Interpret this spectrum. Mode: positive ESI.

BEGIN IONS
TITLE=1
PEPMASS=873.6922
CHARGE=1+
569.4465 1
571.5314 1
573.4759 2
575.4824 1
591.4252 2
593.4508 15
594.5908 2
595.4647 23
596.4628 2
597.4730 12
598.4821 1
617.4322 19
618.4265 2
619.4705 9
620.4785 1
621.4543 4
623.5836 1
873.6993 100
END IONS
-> No annotation. It comes off at 26.5 min.

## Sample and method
Organism or sample type: Homo sapiens
Acquired on: LTQ Velos ETD
Sample: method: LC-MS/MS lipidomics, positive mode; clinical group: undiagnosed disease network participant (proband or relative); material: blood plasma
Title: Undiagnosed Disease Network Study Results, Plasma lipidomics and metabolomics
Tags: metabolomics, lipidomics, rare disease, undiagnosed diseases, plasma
